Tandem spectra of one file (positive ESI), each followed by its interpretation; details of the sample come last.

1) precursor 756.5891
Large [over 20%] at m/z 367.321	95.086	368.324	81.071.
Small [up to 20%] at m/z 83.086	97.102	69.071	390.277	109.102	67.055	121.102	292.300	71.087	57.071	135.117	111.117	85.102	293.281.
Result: Likely formula C43H82NO7P ([M+H]+, ion C43H83NO7P+). Eluted at 894 s.
Annotated peaks: m/z 390.277 C20H41NO4P+ | m/z 367.321 C23H43O3+ | m/z 292.300 C20H38N+ | m/z 135.117 C10H15+ | m/z 121.102 C9H13+ | m/z 111.117 C8H15+ | m/z 109.102 C8H13+ | m/z 97.102 C7H13+ | m/z 95.086 C7H11+ | m/z 85.102 C6H13+ | m/z 83.086 C6H11+ | m/z 81.071 C6H9+ | m/z 71.087 C5H11+ | m/z 69.071 C5H9+ | m/z 67.055 C5H7+

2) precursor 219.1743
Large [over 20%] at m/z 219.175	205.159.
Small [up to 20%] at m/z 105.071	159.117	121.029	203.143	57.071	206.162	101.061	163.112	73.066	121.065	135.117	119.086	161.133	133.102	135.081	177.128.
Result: Ion formula C15H23O+; adduct and structure open. Eluted at 896 s.
Chance of each structure for C15H24O2 [M+H-H2O]+: 2,6-di-tert-butyl-4-methoxyphenol, COc1cc(C(C)(C)C)c(O)c(C(C)(C)C)c1 (12%) | 3,5-Di-tert-butyl-4-hydroxybenzyl alcohol, CC(C)(C)c1cc(CO)cc(C(C)(C)C)c1O (10%) | other (78%)
Annotated peaks: m/z 219.175 C15H23O+ (precursor) | m/z 205.159 C14H21O+ (CH2 lost) | m/z 203.143 C14H19O+ (CH4 lost) | m/z 177.128 C12H17O+ (C3H6 lost) | m/z 163.112 C11H15O+ (C4H8 lost) | m/z 161.133 C12H17+ (C3H6O lost) | m/z 159.117 C12H15+ (C3H8O lost) | m/z 135.117 C10H15+ (C5H8O lost) | m/z 135.081 C9H11O+ (C6H12 lost) | m/z 133.102 C10H13+ (C5H10O lost) | m/z 121.065 C8H9O+ (C7H14 lost) | m/z 119.086 C9H11+ (C6H12O lost) | m/z 105.071 C8H9+ (C7H14O lost) | m/z 73.066 C4H9O+ (C11H14 lost) | m/z 57.071 C4H9+ (C11H14O lost)

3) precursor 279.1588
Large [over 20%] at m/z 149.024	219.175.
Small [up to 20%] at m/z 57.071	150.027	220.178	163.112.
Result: Likely formula C16H22O4 ([M+H]+, ion C16H23O4+). Eluted at 897 s.
Chance of each structure for C16H22O4 [M+H]+: Dibutyl phthalate, CCCCOC(=O)c1ccccc1C(=O)OCCCC (30%) | Diisobutyl phthalate, CC(C)COC(=O)c1ccccc1C(=O)OCC(C)C (13%) | Octyl hydrogen phthalate, CCCCCCCCOC(=O)c1ccccc1C(=O)O (6%) | other (51%)
Annotated peaks: m/z 163.112 C11H15O+ (C5H8O3 lost) | m/z 149.024 C8H5O3+ (C8H18O lost) | m/z 57.071 C4H9+

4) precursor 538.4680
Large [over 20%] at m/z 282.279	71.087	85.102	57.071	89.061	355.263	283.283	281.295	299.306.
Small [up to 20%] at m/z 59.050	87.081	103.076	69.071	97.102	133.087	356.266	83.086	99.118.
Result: Ion formula C29H64NO7+; adduct and structure open. Eluted at 898 s.
Annotated peaks: m/z 282.279 C18H36NO+ | m/z 103.076 C5H11O2+ | m/z 99.118 C7H15+ | m/z 97.102 C7H13+ | m/z 87.081 C5H11O+ | m/z 85.102 C6H13+ | m/z 83.086 C6H11+ | m/z 71.087 C5H11+ | m/z 69.071 C5H9+ | m/z 59.050 C3H7O+ | m/z 57.071 C4H9+

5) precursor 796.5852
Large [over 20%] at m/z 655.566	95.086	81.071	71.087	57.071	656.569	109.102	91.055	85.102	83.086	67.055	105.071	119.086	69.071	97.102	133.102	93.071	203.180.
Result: Level 3: PE 40:4 | C45H82NO8P | [M+H]+. Sum composition; the individual chains are not resolved. Eluted at 898 s.
Annotated peaks: m/z 655.566 C43H75O4+ (C2H8NO4P lost) | m/z 203.180 C15H23+ | m/z 133.102 C10H13+ | m/z 119.086 C9H11+ | m/z 109.102 C8H13+ | m/z 105.071 C8H9+ | m/z 97.102 C7H13+ | m/z 95.086 C7H11+ | m/z 93.071 C7H9+ | m/z 91.055 C7H7+ | m/z 85.102 C6H13+ | m/z 83.086 C6H11+ | m/z 81.071 C6H9+ | m/z 71.087 C5H11+ | m/z 69.071 C5H9+ | m/z 67.055 C5H7+

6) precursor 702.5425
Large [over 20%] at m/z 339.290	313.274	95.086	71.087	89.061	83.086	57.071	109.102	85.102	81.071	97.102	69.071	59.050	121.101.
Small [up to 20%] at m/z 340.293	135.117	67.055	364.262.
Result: Ion formula C39H77NO7P+; adduct and structure open. Likely class: Glycerophospholipids. Eluted at 899 s.
Annotated peaks: m/z 364.262 C18H39NO4P+ | m/z 339.290 C21H39O3+ | m/z 313.274 C19H37O3+ | m/z 135.117 C10H15+ | m/z 121.101 C9H13+ | m/z 109.102 C8H13+ | m/z 97.102 C7H13+ | m/z 95.086 C7H11+ | m/z 85.102 C6H13+ | m/z 83.086 C6H11+ | m/z 81.071 C6H9+ | m/z 71.087 C5H11+ | m/z 69.071 C5H9+ | m/z 67.055 C5H7+

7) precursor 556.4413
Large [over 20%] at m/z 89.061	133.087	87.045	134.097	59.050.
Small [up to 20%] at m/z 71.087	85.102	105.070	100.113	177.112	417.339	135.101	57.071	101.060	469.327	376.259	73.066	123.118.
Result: Ion formula C28H62NO9+; adduct and structure open. Eluted at 900 s.
Annotated peaks: m/z 177.112 C8H17O4+ | m/z 133.087 C6H13O3+ | m/z 123.118 C9H15+ | m/z 105.070 C8H9+ | m/z 101.060 C5H9O2+ | m/z 89.061 C4H9O2+ | m/z 87.045 C4H7O2+ | m/z 85.102 C6H13+ | m/z 73.066 C4H9O+ | m/z 71.087 C5H11+ | m/z 59.050 C3H7O+ | m/z 57.071 C4H9+

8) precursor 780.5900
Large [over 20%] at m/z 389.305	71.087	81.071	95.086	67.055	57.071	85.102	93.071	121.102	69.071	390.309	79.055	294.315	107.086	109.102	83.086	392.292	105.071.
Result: Ion formula C45H83NO7P+; adduct and structure open. Likely class: Glycerophospholipids. Eluted at 901 s.
Annotated peaks: m/z 392.292 C20H43NO4P+ | m/z 389.305 C25H41O3+ | m/z 294.315 C20H40N+ | m/z 121.102 C9H13+ | m/z 109.102 C8H13+ | m/z 107.086 C8H11+ | m/z 105.071 C8H9+ | m/z 95.086 C7H11+ | m/z 93.071 C7H9+ | m/z 85.102 C6H13+ | m/z 83.086 C6H11+ | m/z 81.071 C6H9+ | m/z 79.055 C6H7+ | m/z 71.087 C5H11+ | m/z 69.071 C5H9+ | m/z 67.055 C5H7+ | m/z 57.071 C4H9+

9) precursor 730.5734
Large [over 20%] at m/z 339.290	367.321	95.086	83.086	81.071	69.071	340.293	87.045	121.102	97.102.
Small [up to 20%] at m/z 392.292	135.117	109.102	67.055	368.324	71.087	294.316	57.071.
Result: Ion formula C41H81NO7P+; adduct and structure open. Eluted at 902 s.
Annotated peaks: m/z 392.292 C20H43NO4P+ | m/z 367.321 C23H43O3+ | m/z 339.290 C21H39O3+ | m/z 294.316 C20H40N+ | m/z 135.117 C10H15+ | m/z 121.102 C9H13+ | m/z 109.102 C8H13+ | m/z 97.102 C7H13+ | m/z 95.086 C7H11+ | m/z 87.045 C4H7O2+ | m/z 83.086 C6H11+ | m/z 81.071 C6H9+ | m/z 71.087 C5H11+ | m/z 69.071 C5H9+ | m/z 67.055 C5H7+ | m/z 57.071 C4H9+

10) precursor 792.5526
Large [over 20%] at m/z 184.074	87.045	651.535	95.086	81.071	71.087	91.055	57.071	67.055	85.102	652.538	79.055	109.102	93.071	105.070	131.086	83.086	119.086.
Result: Ion formula C45H79NO8P+; adduct and structure open. Eluted at 902 s.
Annotated peaks: m/z 184.074 C5H15NO4P+ | m/z 131.086 C10H11+ | m/z 119.086 C9H11+ | m/z 109.102 C8H13+ | m/z 105.070 C8H9+ | m/z 95.086 C7H11+ | m/z 93.071 C7H9+ | m/z 91.055 C7H7+ | m/z 87.045 C4H7O2+ | m/z 85.102 C6H13+ | m/z 83.086 C6H11+ | m/z 81.071 C6H9+ | m/z 79.055 C6H7+ | m/z 71.087 C5H11+ | m/z 67.055 C5H7+ | m/z 57.071 C4H9+

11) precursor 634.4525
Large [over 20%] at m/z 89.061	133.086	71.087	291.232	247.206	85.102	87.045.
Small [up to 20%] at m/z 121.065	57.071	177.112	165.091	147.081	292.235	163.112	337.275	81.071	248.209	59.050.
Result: [M+NH4]+, C33H60O10, CCCCCCCCCc1ccc(OCCOCCOCCOCCOCCOCCOCCOCCOCCO)cc1, Nonoxynol-9 [level 2]. Eluted at 902 s.
Annotated peaks: m/z 291.232 C19H31O2+ | m/z 247.206 C17H27O+ | m/z 177.112 C8H17O4+ | m/z 165.091 C10H13O2+ | m/z 163.112 C11H15O+ | m/z 147.081 C10H11O+ | m/z 133.086 C6H13O3+ | m/z 121.065 C8H9O+ | m/z 89.061 C4H9O2+ | m/z 87.045 C4H7O2+ | m/z 85.102 C6H13+ | m/z 71.087 C5H11+ | m/z 57.071 C4H9+

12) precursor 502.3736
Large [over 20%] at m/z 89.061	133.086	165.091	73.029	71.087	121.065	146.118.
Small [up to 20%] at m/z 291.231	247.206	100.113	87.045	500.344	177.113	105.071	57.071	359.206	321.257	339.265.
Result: Ion formula C27H52NO7+; adduct and structure open. Eluted at 902 s.
Annotated peaks: m/z 359.206 C18H31O7+ (C9H21N lost) | m/z 247.206 C17H27O+ | m/z 165.091 C10H13O2+ | m/z 121.065 C8H9O+ | m/z 105.071 C8H9+ | m/z 87.045 C4H7O2+ | m/z 73.029 C3H5O2+ | m/z 71.087 C5H11+ | m/z 57.071 C4H9+

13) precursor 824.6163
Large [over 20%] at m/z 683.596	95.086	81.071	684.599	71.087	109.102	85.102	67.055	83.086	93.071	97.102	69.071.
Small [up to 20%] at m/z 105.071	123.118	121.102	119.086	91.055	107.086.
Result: Ion formula C47H87NO8P+; adduct and structure open. Eluted at 904 s.
Annotated peaks: m/z 683.596 C45H79O4+ (C2H8NO4P lost) | m/z 123.118 C9H15+ | m/z 121.102 C9H13+ | m/z 119.086 C9H11+ | m/z 109.102 C8H13+ | m/z 107.086 C8H11+ | m/z 105.071 C8H9+ | m/z 97.102 C7H13+ | m/z 95.086 C7H11+ | m/z 93.071 C7H9+ | m/z 91.055 C7H7+ | m/z 85.102 C6H13+ | m/z 83.086 C6H11+ | m/z 81.071 C6H9+ | m/z 71.087 C5H11+ | m/z 69.071 C5H9+ | m/z 67.055 C5H7+

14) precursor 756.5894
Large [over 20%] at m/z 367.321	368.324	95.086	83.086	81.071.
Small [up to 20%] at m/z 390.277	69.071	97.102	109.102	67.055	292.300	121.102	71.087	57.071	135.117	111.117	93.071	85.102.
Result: Likely formula C43H82NO7P ([M+H]+, ion C43H83NO7P+). Eluted at 905 s.
Annotated peaks: m/z 390.277 C20H41NO4P+ | m/z 367.321 C23H43O3+ | m/z 292.300 C20H38N+ | m/z 135.117 C10H15+ | m/z 121.102 C9H13+ | m/z 111.117 C8H15+ | m/z 109.102 C8H13+ | m/z 97.102 C7H13+ | m/z 95.086 C7H11+ | m/z 93.071 C7H9+ | m/z 85.102 C6H13+ | m/z 83.086 C6H11+ | m/z 81.071 C6H9+ | m/z 71.087 C5H11+ | m/z 69.071 C5H9+ | m/z 67.055 C5H7+ | m/z 57.071 C4H9+

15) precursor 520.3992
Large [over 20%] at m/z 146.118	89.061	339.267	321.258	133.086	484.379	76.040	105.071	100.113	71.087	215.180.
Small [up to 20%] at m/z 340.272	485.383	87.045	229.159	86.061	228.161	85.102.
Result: Likely formula C31H53NO5 ([M+H]+, ion C31H54NO5+). Likely class: Steroids and steroid derivatives. Eluted at 905 s.
Annotated peaks: m/z 484.379 C31H50NO3+ (2 H2O lost) | m/z 229.159 C16H21O+ | m/z 228.161 C12H22NO3+ | m/z 215.180 C16H23+ | m/z 146.118 C7H16NO2+ | m/z 105.071 C8H9+ | m/z 100.113 C6H14N+ | m/z 87.045 C4H7O2+ | m/z 86.061 C4H8NO+ | m/z 85.102 C6H13+ | m/z 76.040 C2H6NO2+ | m/z 71.087 C5H11+

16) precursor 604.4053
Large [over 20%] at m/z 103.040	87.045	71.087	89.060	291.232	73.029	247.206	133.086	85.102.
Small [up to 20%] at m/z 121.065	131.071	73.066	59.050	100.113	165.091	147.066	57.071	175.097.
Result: Likely formula C31H54O10 ([M+NH4]+, ion C31H58NO10+). Eluted at 905 s.
Chance of each structure for C31H54O10 [M+NH4]+: CCCCCCCCCc1ccc(OCCOCCOCCOCCOCCOCCOCCOCC(=O)O)cc1 (44%) | other (56%)
Annotated peaks: m/z 291.232 C19H31O2+ | m/z 247.206 C17H27O+ | m/z 175.097 C8H15O4+ | m/z 165.091 C10H13O2+ | m/z 147.066 C6H11O4+ | m/z 133.086 C6H13O3+ | m/z 131.071 C6H11O3+ | m/z 121.065 C8H9O+ | m/z 103.040 C4H7O3+ | m/z 89.060 C4H9O2+ | m/z 87.045 C4H7O2+ | m/z 85.102 C6H13+ | m/z 73.066 C4H9O+ | m/z 73.029 C3H5O2+ | m/z 71.087 C5H11+

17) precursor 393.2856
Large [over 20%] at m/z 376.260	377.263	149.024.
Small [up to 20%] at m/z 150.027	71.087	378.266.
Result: Ion formula probably C21H37N4O3+. Eluted at 907 s.
Chance of each structure for C21H33N3O3 [M+NH4]+: CC(C)(C)C(=O)Nc1cc(NC(=O)C(C)(C)C)cc(NC(=O)C(C)(C)C)c1 (25%) | other (75%)
Annotated peaks: m/z 376.260 C21H34N3O3+ (NH3 lost) | m/z 149.024 C8H5O3+

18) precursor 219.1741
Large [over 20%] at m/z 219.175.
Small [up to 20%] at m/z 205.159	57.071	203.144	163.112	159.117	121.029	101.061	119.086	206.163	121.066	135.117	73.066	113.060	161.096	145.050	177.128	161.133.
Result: Ion formula C15H23O+; adduct and structure open. Possibly formed in the source. Eluted at 908 s.
Annotated peaks: m/z 219.175 C15H23O+ (precursor) | m/z 205.159 C14H21O+ (CH2 lost) | m/z 203.144 C14H19O+ (CH4 lost) | m/z 177.128 C12H17O+ (C3H6 lost) | m/z 163.112 C11H15O+ (C4H8 lost) | m/z 161.133 C12H17+ (C3H6O lost) | m/z 161.096 C11H13O+ (C4H10 lost) | m/z 159.117 C12H15+ (C3H8O lost) | m/z 135.117 C10H15+ (C5H8O lost) | m/z 121.066 C8H9O+ (C7H14 lost) | m/z 119.086 C9H11+ (C6H12O lost) | m/z 73.066 C4H9O+ (C11H14 lost) | m/z 57.071 C4H9+ (C11H14O lost)

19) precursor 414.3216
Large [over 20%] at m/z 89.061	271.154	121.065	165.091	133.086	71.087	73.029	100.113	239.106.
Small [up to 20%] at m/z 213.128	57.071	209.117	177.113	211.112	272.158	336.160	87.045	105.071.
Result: Ion formula C23H44NO5+; adduct and structure open. Eluted at 908 s.
Annotated peaks: m/z 271.154 C14H23O5+ (C9H21N lost) | m/z 213.128 C15H17O+ | m/z 211.112 C15H15O+ | m/z 209.117 C12H17O3+ | m/z 165.091 C10H13O2+ | m/z 121.065 C8H9O+ | m/z 105.071 C8H9+ | m/z 87.045 C4H7O2+ | m/z 73.029 C3H5O2+ | m/z 71.087 C5H11+

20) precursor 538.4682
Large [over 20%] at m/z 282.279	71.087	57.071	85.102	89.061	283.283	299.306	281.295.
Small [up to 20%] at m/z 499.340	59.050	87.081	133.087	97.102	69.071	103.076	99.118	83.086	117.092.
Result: Ion formula C29H64NO7+; adduct and structure open. Eluted at 908 s.
Annotated peaks: m/z 282.279 C18H36NO+ | m/z 117.092 C6H13O2+ | m/z 103.076 C5H11O2+ | m/z 99.118 C7H15+ | m/z 97.102 C7H13+ | m/z 87.081 C5H11O+ | m/z 85.102 C6H13+ | m/z 83.086 C6H11+ | m/z 71.087 C5H11+ | m/z 69.071 C5H9+ | m/z 59.050 C3H7O+ | m/z 57.071 C4H9+

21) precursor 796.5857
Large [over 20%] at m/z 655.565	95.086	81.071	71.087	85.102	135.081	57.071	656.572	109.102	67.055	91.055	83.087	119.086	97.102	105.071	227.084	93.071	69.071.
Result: PE 40:4, C45H82NO8P, [M+H]+; phosphatidylethanolamine by its class-specific fragments. Eluted at 908 s.
Annotated peaks: m/z 655.565 C43H75O4+ (C2H8NO4P lost) | m/z 227.084 C11H16O3P+ | m/z 135.081 C9H11O+ | m/z 119.086 C9H11+ | m/z 109.102 C8H13+ | m/z 105.071 C8H9+ | m/z 97.102 C7H13+ | m/z 95.086 C7H11+ | m/z 93.071 C7H9+ | m/z 91.055 C7H7+ | m/z 85.102 C6H13+ | m/z 83.087 C6H11+ | m/z 81.071 C6H9+ | m/z 71.087 C5H11+ | m/z 69.071 C5H9+ | m/z 67.055 C5H7+ | m/z 57.071 C4H9+

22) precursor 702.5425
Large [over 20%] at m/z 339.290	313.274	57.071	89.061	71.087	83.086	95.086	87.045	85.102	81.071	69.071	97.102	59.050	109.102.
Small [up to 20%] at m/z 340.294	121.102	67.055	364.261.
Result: Ion formula C39H77NO7P+; adduct and structure open. Eluted at 909 s.
Annotated peaks: m/z 364.261 C18H39NO4P+ | m/z 339.290 C21H39O3+ | m/z 313.274 C19H37O3+ | m/z 121.102 C9H13+ | m/z 109.102 C8H13+ | m/z 97.102 C7H13+ | m/z 95.086 C7H11+ | m/z 87.045 C4H7O2+ | m/z 85.102 C6H13+ | m/z 83.086 C6H11+ | m/z 81.071 C6H9+ | m/z 71.087 C5H11+ | m/z 69.071 C5H9+ | m/z 67.055 C5H7+ | m/z 59.050 C3H7O+ | m/z 57.071 C4H9+

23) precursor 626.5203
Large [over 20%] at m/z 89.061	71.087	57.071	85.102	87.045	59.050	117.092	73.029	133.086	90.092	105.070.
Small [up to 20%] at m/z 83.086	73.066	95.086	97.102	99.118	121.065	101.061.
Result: Ion formula C33H72NO9+; adduct and structure open. Eluted at 911 s.
Annotated peaks: m/z 121.065 C8H9O+ | m/z 117.092 C6H13O2+ | m/z 105.070 C8H9+ | m/z 101.061 C5H9O2+ | m/z 99.118 C7H15+ | m/z 97.102 C7H13+ | m/z 95.086 C7H11+ | m/z 87.045 C4H7O2+ | m/z 85.102 C6H13+ | m/z 83.086 C6H11+ | m/z 73.066 C4H9O+ | m/z 73.029 C3H5O2+ | m/z 71.087 C5H11+

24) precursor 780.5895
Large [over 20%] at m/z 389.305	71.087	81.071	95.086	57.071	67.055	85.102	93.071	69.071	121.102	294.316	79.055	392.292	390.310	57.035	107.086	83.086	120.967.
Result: Ion formula C45H83NO7P+; adduct and structure open. Likely class: Glycerophospholipids. Eluted at 911 s.
Annotated peaks: m/z 392.292 C20H43NO4P+ | m/z 389.305 C25H41O3+ | m/z 294.316 C20H40N+ | m/z 121.102 C9H13+ | m/z 107.086 C8H11+ | m/z 95.086 C7H11+ | m/z 93.071 C7H9+ | m/z 85.102 C6H13+ | m/z 83.086 C6H11+ | m/z 81.071 C6H9+ | m/z 79.055 C6H7+ | m/z 71.087 C5H11+ | m/z 69.071 C5H9+ | m/z 67.055 C5H7+ | m/z 57.071 C4H9+

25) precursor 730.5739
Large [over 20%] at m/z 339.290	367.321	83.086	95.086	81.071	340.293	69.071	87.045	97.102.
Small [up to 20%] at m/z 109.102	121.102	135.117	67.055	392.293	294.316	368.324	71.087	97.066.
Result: Ion formula C41H81NO7P+; adduct and structure open. Eluted at 912 s.
Annotated peaks: m/z 392.293 C20H43NO4P+ | m/z 367.321 C23H43O3+ | m/z 339.290 C21H39O3+ | m/z 294.316 C20H40N+ | m/z 135.117 C10H15+ | m/z 121.102 C9H13+ | m/z 109.102 C8H13+ | m/z 97.102 C7H13+ | m/z 97.066 C6H9O+ | m/z 95.086 C7H11+ | m/z 87.045 C4H7O2+ | m/z 83.086 C6H11+ | m/z 81.071 C6H9+ | m/z 71.087 C5H11+ | m/z 69.071 C5H9+ | m/z 67.055 C5H7+

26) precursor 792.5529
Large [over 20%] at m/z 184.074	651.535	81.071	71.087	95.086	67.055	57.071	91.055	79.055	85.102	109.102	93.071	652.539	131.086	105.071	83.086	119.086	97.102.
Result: Ion formula C45H79NO8P+; adduct and structure open. Eluted at 912 s.
Annotated peaks: m/z 184.074 C5H15NO4P+ | m/z 131.086 C10H11+ | m/z 119.086 C9H11+ | m/z 109.102 C8H13+ | m/z 105.071 C8H9+ | m/z 97.102 C7H13+ | m/z 95.086 C7H11+ | m/z 93.071 C7H9+ | m/z 91.055 C7H7+ | m/z 85.102 C6H13+ | m/z 83.086 C6H11+ | m/z 81.071 C6H9+ | m/z 79.055 C6H7+ | m/z 71.087 C5H11+ | m/z 67.055 C5H7+ | m/z 57.071 C4H9+

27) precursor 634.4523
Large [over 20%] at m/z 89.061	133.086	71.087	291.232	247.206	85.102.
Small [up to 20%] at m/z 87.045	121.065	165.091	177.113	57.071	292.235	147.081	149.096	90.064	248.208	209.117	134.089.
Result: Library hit: Nonoxynol-9; C33H60O10; [M+NH4]+; CCCCCCCCCc1ccc(OCCOCCOCCOCCOCCOCCOCCOCCOCCO)cc1. Eluted at 913 s.
Annotated peaks: m/z 291.232 C19H31O2+ | m/z 247.206 C17H27O+ | m/z 209.117 C12H17O3+ | m/z 177.113 C8H17O4+ | m/z 165.091 C10H13O2+ | m/z 149.096 C10H13O+ | m/z 147.081 C10H11O+ | m/z 133.086 C6H13O3+ | m/z 121.065 C8H9O+ | m/z 89.061 C4H9O2+ | m/z 87.045 C4H7O2+ | m/z 85.102 C6H13+ | m/z 71.087 C5H11+

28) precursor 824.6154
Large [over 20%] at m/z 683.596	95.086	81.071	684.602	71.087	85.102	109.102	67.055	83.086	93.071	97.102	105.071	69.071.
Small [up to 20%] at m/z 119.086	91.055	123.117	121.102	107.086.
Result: [M+H]+ of PE 42:4, C47H86NO8P (rule-based lipid annotation). Only the total of carbons and double bonds is known. Eluted at 914 s.
Annotated peaks: m/z 683.596 C45H79O4+ (C2H8NO4P lost) | m/z 123.117 C9H15+ | m/z 121.102 C9H13+ | m/z 119.086 C9H11+ | m/z 109.102 C8H13+ | m/z 107.086 C8H11+ | m/z 105.071 C8H9+ | m/z 97.102 C7H13+ | m/z 95.086 C7H11+ | m/z 93.071 C7H9+ | m/z 91.055 C7H7+ | m/z 85.102 C6H13+ | m/z 83.086 C6H11+ | m/z 81.071 C6H9+ | m/z 71.087 C5H11+ | m/z 69.071 C5H9+ | m/z 67.055 C5H7+

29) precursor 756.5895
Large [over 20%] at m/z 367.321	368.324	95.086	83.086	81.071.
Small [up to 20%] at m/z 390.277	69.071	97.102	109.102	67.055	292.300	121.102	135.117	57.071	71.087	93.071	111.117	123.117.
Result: Likely formula C43H82NO7P ([M+H]+, ion C43H83NO7P+). Likely class: Glycerophospholipids. Eluted at 915 s.
Annotated peaks: m/z 390.277 C20H41NO4P+ | m/z 367.321 C23H43O3+ | m/z 292.300 C20H38N+ | m/z 135.117 C10H15+ | m/z 123.117 C9H15+ | m/z 121.102 C9H13+ | m/z 111.117 C8H15+ | m/z 109.102 C8H13+ | m/z 97.102 C7H13+ | m/z 95.086 C7H11+ | m/z 93.071 C7H9+ | m/z 83.086 C6H11+ | m/z 81.071 C6H9+ | m/z 71.087 C5H11+ | m/z 69.071 C5H9+ | m/z 67.055 C5H7+ | m/z 57.071 C4H9+

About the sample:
Organism: Fusarium fujikuroi
Acquired on: Q Exactive
Run details: medium: low-nitrogen ICI medium (6 mM NH4NO3); material: culture extract; treatment: unconditioned medium control
Title: Fusarium
